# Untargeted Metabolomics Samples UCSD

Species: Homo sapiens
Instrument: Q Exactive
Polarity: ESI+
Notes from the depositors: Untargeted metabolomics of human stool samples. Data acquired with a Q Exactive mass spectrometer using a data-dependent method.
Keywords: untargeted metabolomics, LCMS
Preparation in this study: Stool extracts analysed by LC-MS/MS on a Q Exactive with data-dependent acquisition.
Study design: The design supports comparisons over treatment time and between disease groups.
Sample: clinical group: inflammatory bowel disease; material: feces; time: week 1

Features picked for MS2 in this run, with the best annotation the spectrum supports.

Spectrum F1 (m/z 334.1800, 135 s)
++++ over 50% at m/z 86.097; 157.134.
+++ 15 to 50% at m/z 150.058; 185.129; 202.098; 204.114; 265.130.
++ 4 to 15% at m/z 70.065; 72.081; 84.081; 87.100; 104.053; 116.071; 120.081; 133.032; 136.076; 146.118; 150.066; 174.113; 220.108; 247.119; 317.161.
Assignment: C14H28N3O4S+; most likely C14H27N3O4S as [M+H]+. No structure assigned. (p = 0.99).
Peak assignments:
- 220.108 C11H14N3O2+
- 204.114 C11H14N3O+
- 202.098 C11H12N3O+
- 185.129 C9H17N2O2+
- 174.113 C8H16NO3+
- 157.134 C8H17N2O+
- 150.066 C7H8N3O+
- 150.058 C5H12NO2S+
- 146.118 C7H16NO2+
- 136.076 C8H10NO+
- 133.032 C5H9O2S+
- 120.081 C8H10N+
- 116.071 C5H10NO2+
- 104.053 C4H10NS+
- 86.097 C5H12N+
- 84.081 C5H10N+
- 72.081 C4H10N+
- 70.065 C4H8N+

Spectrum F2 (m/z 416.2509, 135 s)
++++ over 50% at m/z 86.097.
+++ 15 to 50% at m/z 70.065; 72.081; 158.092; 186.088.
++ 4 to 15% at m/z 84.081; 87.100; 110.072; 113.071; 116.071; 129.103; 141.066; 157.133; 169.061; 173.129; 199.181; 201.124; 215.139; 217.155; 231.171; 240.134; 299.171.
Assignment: C18H34N5O6+; most likely C18H33N5O6 as [M+H]+. No structure assigned. (p = 0.95).
Peak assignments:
- 299.171 C13H23N4O4+
- 240.134 C11H18N3O3+
- 231.171 C11H23N2O3+
- 217.155 C10H21N2O3+
- 215.139 C10H19N2O3+
- 201.124 C9H17N2O3+
- 199.181 C11H23N2O+
- 186.088 C7H12N3O3+
- 173.129 C8H17N2O2+
- 169.061 C7H9N2O3+
- 158.092 C6H12N3O2+
- 157.133 C8H17N2O+
- 141.066 C6H9N2O2+
- 129.103 C6H13N2O+
- 116.071 C5H10NO2+
- 113.071 C5H9N2O+
- 110.072 C5H8N3+
- 86.097 C5H12N+
- 84.081 C5H10N+
- 72.081 C4H10N+
- 70.065 C4H8N+
Possible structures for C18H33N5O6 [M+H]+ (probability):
- CCC(C)C(NC(=O)C(C)NC(=O)C(N)CC(N)=O)C(=O)NC(C(=O)O)C(C)C (in silico) 14%
- CC(C)CC(NC(=O)C(C)NC(=O)C(N)CC(N)=O)C(=O)NC(C(=O)O)C(C)C (in silico) 4%
- other 82%

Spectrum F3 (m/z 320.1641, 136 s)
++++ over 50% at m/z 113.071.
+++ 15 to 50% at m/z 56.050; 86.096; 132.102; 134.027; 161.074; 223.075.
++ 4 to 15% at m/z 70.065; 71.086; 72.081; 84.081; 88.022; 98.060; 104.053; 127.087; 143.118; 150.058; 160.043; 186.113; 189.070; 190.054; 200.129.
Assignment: C13H26N3O4S+; most likely C13H25N3O4S as [M+H]+. No structure assigned. (p = 0.97).
Peak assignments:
- 223.075 C7H15N2O4S+ (C6H11N lost)
- 200.129 C10H18NO3+
- 190.054 C7H12NO3S+
- 189.070 C7H13N2O2S+
- 186.113 C9H16NO3+
- 161.074 C6H13N2OS+
- 160.043 C6H10NO2S+
- 150.058 C5H12NO2S+
- 143.118 C7H15N2O+
- 134.027 C4H8NO2S+
- 132.102 C6H14NO2+
- 127.087 C6H11N2O+
- 113.071 C5H9N2O+
- 104.053 C4H10NS+
- 98.060 C5H8NO+
- 88.022 C3H6NS+
- 86.096 C5H12N+
- 84.081 C5H10N+
- 72.081 C4H10N+
- 71.086 C5H11+
- 70.065 C4H8N+
- 56.050 C3H6N+

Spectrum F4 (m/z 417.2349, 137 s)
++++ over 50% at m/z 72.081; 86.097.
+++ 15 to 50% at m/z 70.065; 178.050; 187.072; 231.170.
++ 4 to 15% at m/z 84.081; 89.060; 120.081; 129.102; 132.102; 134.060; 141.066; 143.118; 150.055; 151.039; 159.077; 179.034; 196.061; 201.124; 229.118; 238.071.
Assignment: C18H33N4O7+; most likely C18H32N4O7 as [M+H]+. No structure assigned. (p = 0.95).
Peak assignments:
- 231.170 C11H23N2O3+
- 229.118 C10H17N2O4+
- 201.124 C9H17N2O3+
- 196.061 C9H10NO4+
- 187.072 C7H11N2O4+
- 179.034 C9H7O4+
- 178.050 C9H8NO3+
- 159.077 C6H11N2O3+
- 151.039 C8H7O3+
- 150.055 C8H8NO2+
- 143.118 C7H15N2O+
- 141.066 C6H9N2O2+
- 134.060 C8H8NO+
- 132.102 C6H14NO2+
- 129.102 C6H13N2O+
- 120.081 C8H10N+
- 89.060 C4H9O2+
- 86.097 C5H12N+
- 84.081 C5H10N+
- 72.081 C4H10N+
- 70.065 C4H8N+

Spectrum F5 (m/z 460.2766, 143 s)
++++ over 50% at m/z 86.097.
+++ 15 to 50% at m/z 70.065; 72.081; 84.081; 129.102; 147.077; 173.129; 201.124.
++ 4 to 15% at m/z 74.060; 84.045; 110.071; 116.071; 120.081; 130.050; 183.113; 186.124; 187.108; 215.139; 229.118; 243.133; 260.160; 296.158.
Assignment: C20H38N5O7+; most likely C20H37N5O7 as [M+H]+. No structure assigned. (p = 0.97).
Peak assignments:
- 260.160 C11H22N3O4+
- 243.133 C11H19N2O4+
- 229.118 C10H17N2O4+
- 215.139 C10H19N2O3+
- 201.124 C9H17N2O3+
- 187.108 C8H15N2O3+
- 186.124 C8H16N3O2+
- 183.113 C9H15N2O2+
- 173.129 C8H17N2O2+
- 147.077 C5H11N2O3+
- 130.050 C5H8NO3+
- 129.102 C6H13N2O+
- 120.081 C8H10N+
- 116.071 C5H10NO2+
- 110.071 C5H8N3+
- 86.097 C5H12N+
- 84.081 C5H10N+
- 84.045 C4H6NO+
- 74.060 C3H8NO+
- 72.081 C4H10N+
- 70.065 C4H8N+

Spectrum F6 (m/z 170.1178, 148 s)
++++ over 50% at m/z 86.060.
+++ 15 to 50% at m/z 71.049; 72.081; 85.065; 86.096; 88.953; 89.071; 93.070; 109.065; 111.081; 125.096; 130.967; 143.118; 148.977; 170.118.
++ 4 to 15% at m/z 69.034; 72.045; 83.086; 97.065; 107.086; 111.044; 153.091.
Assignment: The ion is C9H16NO2+. (p = 0.98).
Peak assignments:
- 170.118 C9H16NO2+ precursor
- 153.091 C9H13O2+ (NH3 lost)
- 125.096 C8H13O+ (CH3NO lost)
- 111.081 C7H11O+ (C2H5NO lost)
- 111.044 C6H7O2+ (C3H9N lost)
- 109.065 C7H9O+ (C2H7NO lost)
- 107.086 C8H11+ (CH5NO2 lost)
- 97.065 C6H9O+ (C3H7NO lost)
- 93.070 C7H9+ (C2H7NO2 lost)
- 86.096 C5H12N+ (C4H4O2 lost)
- 86.060 C4H8NO+ (C5H8O lost)
- 85.065 C5H9O+ (C4H7NO lost)
- 83.086 C6H11+ (C3H5NO2 lost)
- 72.081 C4H10N+ (C5H6O2 lost)
- 72.045 C3H6NO+ (C6H10O lost)
- 71.049 C4H7O+ (C5H9NO lost)
- 69.034 C4H5O+

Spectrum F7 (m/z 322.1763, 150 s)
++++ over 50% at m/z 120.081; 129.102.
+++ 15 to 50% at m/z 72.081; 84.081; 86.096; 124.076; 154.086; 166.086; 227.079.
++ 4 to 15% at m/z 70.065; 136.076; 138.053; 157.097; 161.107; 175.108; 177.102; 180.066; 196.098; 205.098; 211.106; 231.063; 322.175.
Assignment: C16H24N3O4+; most likely C16H23N3O4 as [M+H]+. No structure assigned. (p = 0.95).
Peak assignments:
- 322.175 C16H24N3O4+ precursor
- 205.098 C11H13N2O2+
- 196.098 C10H14NO3+
- 180.066 C9H10NO3+
- 177.102 C10H13N2O+
- 175.108 C7H15N2O3+
- 166.086 C9H12NO2+
- 161.107 C10H13N2+
- 157.097 C7H13N2O2+
- 154.086 C8H12NO2+
- 136.076 C8H10NO+
- 129.102 C6H13N2O+
- 124.076 C7H10NO+
- 120.081 C8H10N+
- 86.096 C5H12N+
- 84.081 C5H10N+
- 72.081 C4H10N+
- 70.065 C4H8N+

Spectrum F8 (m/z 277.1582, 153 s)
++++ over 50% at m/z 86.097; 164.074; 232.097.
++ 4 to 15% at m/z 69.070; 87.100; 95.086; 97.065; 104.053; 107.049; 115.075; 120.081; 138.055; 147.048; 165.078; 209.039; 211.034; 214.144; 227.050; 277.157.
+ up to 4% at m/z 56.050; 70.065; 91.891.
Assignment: C12H25N2O3S+; most likely C12H24N2O3S as [M+H]+. No structure assigned. (p = 0.98).
Peak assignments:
- 277.157 C12H25N2O3S+ precursor
- 214.144 C11H20NO3+ (CH5NS lost)
- 164.074 C6H14NO2S+
- 147.048 C6H11O2S+
- 138.055 C7H8NO2+
- 120.081 C8H10N+
- 115.075 C6H11O2+
- 107.049 C7H7O+
- 104.053 C4H10NS+
- 97.065 C6H9O+
- 95.086 C7H11+
- 86.097 C5H12N+
- 69.070 C5H9+

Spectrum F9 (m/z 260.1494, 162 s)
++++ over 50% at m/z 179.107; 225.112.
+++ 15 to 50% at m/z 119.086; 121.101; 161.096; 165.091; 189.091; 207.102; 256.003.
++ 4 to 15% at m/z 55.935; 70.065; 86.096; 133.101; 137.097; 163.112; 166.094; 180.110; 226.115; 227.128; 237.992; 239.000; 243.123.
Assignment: The ion is C12H22NO5+. (p = 1.00).
Peak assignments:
- 243.123 C12H19O5+ (NH3 lost)
- 225.112 C12H17O4+ (H2O + NH3 lost)
- 207.102 C12H15O3+ (2 H2O + NH3 lost)
- 189.091 C12H13O2+ (H9NO3 lost)
- 179.107 C11H15O2+ (CH7NO3 lost)
- 165.091 C10H13O2+ (C2H9NO3 lost)
- 163.112 C11H15O+ (CH7NO4 lost)
- 161.096 C11H13O+ (CH9NO4 lost)
- 137.097 C9H13O+
- 133.101 C10H13+
- 121.101 C9H13+
- 119.086 C9H11+

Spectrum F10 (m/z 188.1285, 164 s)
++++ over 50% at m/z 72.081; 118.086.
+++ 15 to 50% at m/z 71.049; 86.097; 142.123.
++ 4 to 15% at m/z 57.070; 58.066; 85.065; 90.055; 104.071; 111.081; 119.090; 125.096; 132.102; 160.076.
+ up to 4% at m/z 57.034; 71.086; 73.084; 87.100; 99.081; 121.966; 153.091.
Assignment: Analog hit: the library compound | CCCC(NC(=O)CC)C(=O)O | [M+H]+ | delta +14.0157 | +CH2. Likely C9H17NO3, observed as [M+H]+. Reads as one more CH2 (methylated form or homolog). Treat the relationship as a lead only.
Peak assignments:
- 142.123 C8H16NO+ (CH2O2 lost)
- 132.102 C6H14NO2+ (C3H4O lost)
- 118.086 C5H12NO2+ (C4H6O lost)
- 111.081 C7H11O+ (C2H7NO2 lost)
- 104.071 C4H10NO2+ (C5H8O lost)
- 99.081 C6H11O+ (C3H7NO2 lost)
- 90.055 C3H8NO2+ (C6H10O lost)
- 86.097 C5H12N+
- 85.065 C5H9O+
- 72.081 C4H10N+
- 71.086 C5H11+
- 71.049 C4H7O+
- 58.066 C3H8N+
- 57.070 C4H9+
- 57.034 C3H5O+

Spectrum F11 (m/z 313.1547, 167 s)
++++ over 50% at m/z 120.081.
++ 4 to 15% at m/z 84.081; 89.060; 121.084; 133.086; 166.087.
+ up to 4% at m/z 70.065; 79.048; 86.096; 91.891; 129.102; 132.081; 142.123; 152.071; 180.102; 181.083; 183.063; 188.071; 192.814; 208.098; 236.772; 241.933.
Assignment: [M+H]+ of C18H20N2O3: Phe-Phe, NC(Cc1ccccc1)C(=O)NC(Cc1ccccc1)C(=O)O, or an isomer much like it. Likely class: Carboxylic acids and derivatives. (p = 0.91).
Peak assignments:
- 166.087 C9H12NO2+
- 120.081 C8H10N+
- 84.081 C5H10N+
Possible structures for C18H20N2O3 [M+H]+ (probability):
- Phe-Phe, NC(Cc1ccccc1)C(=O)NC(Cc1ccccc1)C(=O)O 91%
- other 9%

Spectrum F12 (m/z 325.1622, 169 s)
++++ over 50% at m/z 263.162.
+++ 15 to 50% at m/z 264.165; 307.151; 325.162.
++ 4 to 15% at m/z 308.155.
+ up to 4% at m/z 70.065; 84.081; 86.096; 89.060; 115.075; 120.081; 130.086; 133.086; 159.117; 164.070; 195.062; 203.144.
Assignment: C15H26NaO6+; most likely C15H26O6 as [M+Na]+. No structure assigned. (p = 0.98).
Peak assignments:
- 325.162 C15H26NaO6+ precursor
- 307.151 C15H24NaO5+ (H2O lost)
- 263.162 C14H24NaO3+ (CH2O3 lost)

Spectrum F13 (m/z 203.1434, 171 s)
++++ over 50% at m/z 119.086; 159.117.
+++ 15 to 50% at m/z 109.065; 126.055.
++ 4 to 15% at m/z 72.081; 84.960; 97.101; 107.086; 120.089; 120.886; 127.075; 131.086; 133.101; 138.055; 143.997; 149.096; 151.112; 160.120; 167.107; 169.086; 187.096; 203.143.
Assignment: The ion is C14H19O+. (p = 0.98).
Peak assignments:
- 203.143 C14H19O+ precursor
- 159.117 C12H15+ (C2H4O lost)
- 151.112 C10H15O+ (C4H4 lost)
- 149.096 C10H13O+ (C4H6 lost)
- 133.101 C10H13+ (C4H6O lost)
- 131.086 C10H11+ (C4H8O lost)
- 119.086 C9H11+ (C5H8O lost)
- 109.065 C7H9O+ (C7H10 lost)
- 107.086 C8H11+ (C6H8O lost)
- 97.101 C7H13+

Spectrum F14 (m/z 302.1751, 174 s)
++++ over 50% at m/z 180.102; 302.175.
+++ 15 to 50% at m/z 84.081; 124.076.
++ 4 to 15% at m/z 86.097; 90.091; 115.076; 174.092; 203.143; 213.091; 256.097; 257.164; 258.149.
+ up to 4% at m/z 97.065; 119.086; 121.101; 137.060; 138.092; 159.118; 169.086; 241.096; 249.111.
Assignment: The ion is C18H24NO3+. (p = 0.94).
Peak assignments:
- 302.175 C18H24NO3+ precursor
- 258.149 C16H20NO2+ (C2H4O lost)
- 213.091 C14H13O2+ (C4H11NO lost)
- 203.143 C14H19O+ (C4H5NO2 lost)
- 180.102 C10H14NO2+
- 174.092 C11H12NO+
- 124.076 C7H10NO+
- 115.076 C6H11O2+
- 90.091 C4H12NO+
- 86.097 C5H12N+
- 84.081 C5H10N+

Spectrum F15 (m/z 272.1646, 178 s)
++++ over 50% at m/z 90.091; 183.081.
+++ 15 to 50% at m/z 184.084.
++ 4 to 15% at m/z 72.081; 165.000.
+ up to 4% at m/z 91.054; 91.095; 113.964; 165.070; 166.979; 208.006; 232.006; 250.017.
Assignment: C17H22NO2+; most likely C17H21NO2 as [M+H]+. No structure assigned. Likely class: Benzene and substituted derivatives. (p = 0.95).
Peak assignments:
- 183.081 C13H11O+ (C4H11NO lost)
- 90.091 C4H12NO+
- 72.081 C4H10N+
Possible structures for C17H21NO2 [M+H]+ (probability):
- CN(C)CCOC(c1ccccc1)c1ccccc1O (in silico) 17%
- other 83%

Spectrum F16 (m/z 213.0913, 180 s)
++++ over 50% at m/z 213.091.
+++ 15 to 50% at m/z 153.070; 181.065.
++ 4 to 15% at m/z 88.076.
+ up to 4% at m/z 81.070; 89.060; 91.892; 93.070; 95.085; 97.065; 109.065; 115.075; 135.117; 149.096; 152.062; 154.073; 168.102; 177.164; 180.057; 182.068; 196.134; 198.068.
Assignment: The ion is C14H13O2+. (p = 0.92).
Peak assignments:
- 213.091 C14H13O2+ precursor
- 198.068 C13H10O2+•
- 181.065 C13H9O+ (CH4O lost)
- 153.070 C12H9+ (C2H4O2 lost)
- 109.065 C7H9O+
- 97.065 C6H9O+
- 93.070 C7H9+
- 81.070 C6H9+

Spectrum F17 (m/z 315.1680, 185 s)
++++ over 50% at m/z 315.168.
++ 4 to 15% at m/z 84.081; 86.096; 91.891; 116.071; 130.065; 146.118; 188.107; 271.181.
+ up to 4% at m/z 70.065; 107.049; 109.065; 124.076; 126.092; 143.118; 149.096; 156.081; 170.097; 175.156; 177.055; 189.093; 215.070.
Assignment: C16H24N2NaO3+; most likely C16H24N2O3 as [M+Na]+. No structure assigned. Likely class: Carboxylic acids and derivatives. Another ion of the same compound would help confirm this. (p = 0.93).
Peak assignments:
- 315.168 C16H24N2NaO3+ precursor
- 188.107 C12H14NO+
- 177.055 C10H9O3+
- 170.097 C12H12N+
- 156.081 C11H10N+
- 149.096 C10H13O+
- 146.118 C7H16NO2+
- 143.118 C7H15N2O+
- 130.065 C9H8N+
- 126.092 C7H12NO+
- 124.076 C7H10NO+
- 116.071 C5H10NO2+
- 109.065 C7H9O+
- 107.049 C7H7O+
- 86.096 C5H12N+
- 84.081 C5H10N+
- 70.065 C4H8N+

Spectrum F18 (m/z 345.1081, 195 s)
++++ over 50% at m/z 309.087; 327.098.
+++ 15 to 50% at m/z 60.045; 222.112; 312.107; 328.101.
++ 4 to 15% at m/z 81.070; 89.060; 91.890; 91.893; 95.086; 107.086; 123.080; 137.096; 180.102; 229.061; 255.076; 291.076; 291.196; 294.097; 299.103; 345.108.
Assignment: Best ion formula, uncertain: C17H17N2O6+. (p = 0.80).
Peak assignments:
- 345.108 C17H17N2O6+ precursor
- 327.098 C17H15N2O5+ (H2O lost)
- 309.087 C17H13N2O4+ (2 H2O lost)
- 299.103 C16H15N2O4+ (CH2O2 lost)
- 291.076 C17H11N2O3+ (3 H2O lost)
- 255.076 C14H11N2O3+ (C3H6O3 lost)
- 229.061 C12H9N2O3+
- 137.096 C9H13O+
- 123.080 C8H11O+
- 107.086 C8H11+
- 95.086 C7H11+
- 89.060 C4H9O2+
- 81.070 C6H9+
- 60.045 C2H6NO+

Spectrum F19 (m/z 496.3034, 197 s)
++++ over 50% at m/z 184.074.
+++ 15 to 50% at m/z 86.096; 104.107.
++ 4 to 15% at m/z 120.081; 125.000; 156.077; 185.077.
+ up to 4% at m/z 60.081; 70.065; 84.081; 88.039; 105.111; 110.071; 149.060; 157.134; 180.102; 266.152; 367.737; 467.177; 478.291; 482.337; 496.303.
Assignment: [M+H]+ of PC 15:0, C23H46NO8P. (p = 0.92).
Peak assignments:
- 496.303 C23H47NO8P+ precursor
- 184.074 C5H15NO4P+
- 125.000 C2H6O4P+
- 120.081 C8H10N+
- 104.107 C5H14NO+
- 86.096 C5H12N+

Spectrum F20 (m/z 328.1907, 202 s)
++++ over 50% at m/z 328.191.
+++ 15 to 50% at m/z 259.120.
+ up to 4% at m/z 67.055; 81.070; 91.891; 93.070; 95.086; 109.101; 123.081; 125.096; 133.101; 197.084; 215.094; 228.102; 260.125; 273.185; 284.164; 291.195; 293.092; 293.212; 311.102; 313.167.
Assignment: The ion is C20H26NO3+. (p = 0.98).
Peak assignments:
- 328.191 C20H26NO3+ precursor
- 284.164 C18H22NO2+ (C2H4O lost)
- 273.185 C18H25O2+ (C2HNO lost)
- 259.120 C15H17NO3+•
- 228.102 C14H14NO2+
- 215.094 C13H13NO2+•
- 133.101 C10H13+
- 125.096 C8H13O+
- 123.081 C8H11O+
- 109.101 C8H13+
- 93.070 C7H9+
- 81.070 C6H9+
- 67.055 C5H7+

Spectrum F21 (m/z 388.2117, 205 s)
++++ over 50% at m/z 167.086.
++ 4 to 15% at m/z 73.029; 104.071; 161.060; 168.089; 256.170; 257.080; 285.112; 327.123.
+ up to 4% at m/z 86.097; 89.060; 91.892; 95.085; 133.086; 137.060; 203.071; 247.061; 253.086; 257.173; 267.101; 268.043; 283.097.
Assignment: The ion is C22H30NO5+. (p = 0.98).
Peak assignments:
- 285.112 C17H17O4+
- 257.080 C15H13O4+
- 256.170 C17H22NO+
- 167.086 C13H11+
- 161.060 C10H9O2+
- 104.071 C4H10NO2+
- 73.029 C3H5O2+

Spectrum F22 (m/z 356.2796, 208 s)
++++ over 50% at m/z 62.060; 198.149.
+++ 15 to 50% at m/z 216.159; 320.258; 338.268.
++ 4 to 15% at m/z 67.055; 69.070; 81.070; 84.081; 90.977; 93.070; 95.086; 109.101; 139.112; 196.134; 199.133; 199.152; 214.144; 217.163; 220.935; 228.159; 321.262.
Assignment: C20H38NO4+; most likely C20H37NO4 as [M+H]+. No structure assigned. (p = 0.88).
Peak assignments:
- 338.268 C20H36NO3+ (H2O lost)
- 320.258 C20H34NO2+ (2 H2O lost)
- 228.159 C12H22NO3+
- 216.159 C11H22NO3+
- 214.144 C11H20NO3+
- 199.133 C11H19O3+
- 198.149 C11H20NO2+
- 196.134 C11H18NO2+
- 139.112 C9H15O+
- 109.101 C8H13+
- 95.086 C7H11+
- 93.070 C7H9+
- 84.081 C5H10N+
- 81.070 C6H9+
- 69.070 C5H9+
- 67.055 C5H7+
- 62.060 C2H8NO+

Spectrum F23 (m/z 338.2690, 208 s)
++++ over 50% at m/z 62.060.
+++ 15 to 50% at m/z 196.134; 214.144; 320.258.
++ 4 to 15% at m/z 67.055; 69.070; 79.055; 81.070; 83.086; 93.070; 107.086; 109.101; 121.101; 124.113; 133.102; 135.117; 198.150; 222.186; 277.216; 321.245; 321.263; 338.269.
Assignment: The ion is C20H36NO3+. (p = 1.00).
Peak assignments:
- 338.269 C20H36NO3+ precursor
- 320.258 C20H34NO2+ (H2O lost)
- 277.216 C18H29O2+ (C2H7NO lost)
- 222.186 C14H24NO+
- 214.144 C11H20NO3+
- 198.150 C11H20NO2+
- 196.134 C11H18NO2+
- 135.117 C10H15+
- 133.102 C10H13+
- 124.113 C8H14N+
- 121.101 C9H13+
- 109.101 C8H13+
- 107.086 C8H11+
- 93.070 C7H9+
- 83.086 C6H11+
- 81.070 C6H9+
- 79.055 C6H7+
- 69.070 C5H9+
- 67.055 C5H7+
- 62.060 C2H8NO+

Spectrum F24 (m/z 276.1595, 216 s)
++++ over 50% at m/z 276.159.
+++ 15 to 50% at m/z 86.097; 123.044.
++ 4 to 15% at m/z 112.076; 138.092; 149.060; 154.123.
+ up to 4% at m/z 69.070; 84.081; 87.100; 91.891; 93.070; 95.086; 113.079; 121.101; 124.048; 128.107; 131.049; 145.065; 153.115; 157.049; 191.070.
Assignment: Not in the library, but it fragments like Piperanine (O=C(C=CCCc1ccc2c(c1)OCO2)N1CCCCC1) offset by -12.0000 = -C. That gives C16H21NO3 ([M+H]+). Treat the relationship as a lead only.
Peak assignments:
- 276.159 C16H22NO3+ precursor
- 191.070 C11H11O3+ (C5H11N lost)
- 154.123 C9H16NO+
- 149.060 C9H9O2+
- 145.065 C10H9O+
- 138.092 C8H12NO+
- 131.049 C9H7O+
- 128.107 C7H14NO+
- 123.044 C7H7O2+
- 112.076 C6H10NO+
- 86.097 C5H12N+
- 84.081 C5H10N+
- 69.070 C5H9+

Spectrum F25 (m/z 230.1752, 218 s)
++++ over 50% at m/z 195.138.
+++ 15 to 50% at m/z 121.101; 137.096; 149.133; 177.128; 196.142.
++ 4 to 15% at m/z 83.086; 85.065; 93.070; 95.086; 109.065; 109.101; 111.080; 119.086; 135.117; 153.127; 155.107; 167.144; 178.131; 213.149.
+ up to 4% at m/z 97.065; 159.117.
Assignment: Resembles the [M+NH4]+ spectrum of 2-((1S)-1-Hydroxypentyl)-4-methoxy-2,3-dihydropyran-6-one (CCCCC(O)C1CC(OC)=CC(=O)O1, m/z 232.1543); the precursor differs by +CH2 -O. That gives C12H20O3 ([M+NH4]+). The scaffold is a hypothesis.
Peak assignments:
- 213.149 C12H21O3+ (NH3 lost)
- 195.138 C12H19O2+ (H2O + NH3 lost)
- 177.128 C12H17O+ (2 H2O + NH3 lost)
- 167.144 C11H19O+ (CH5NO2 lost)
- 155.107 C9H15O2+ (C3H9NO lost)
- 153.127 C10H17O+ (C2H7NO2 lost)
- 149.133 C11H17+ (CH7NO3 lost)
- 137.096 C9H13O+ (C3H11NO2 lost)
- 135.117 C10H15+ (C2H9NO3 lost)
- 121.101 C9H13+
- 119.086 C9H11+
- 111.080 C7H11O+
- 109.101 C8H13+
- 109.065 C7H9O+
- 97.065 C6H9O+
- 95.086 C7H11+
- 93.070 C7H9+
- 85.065 C5H9O+
- 83.086 C6H11+
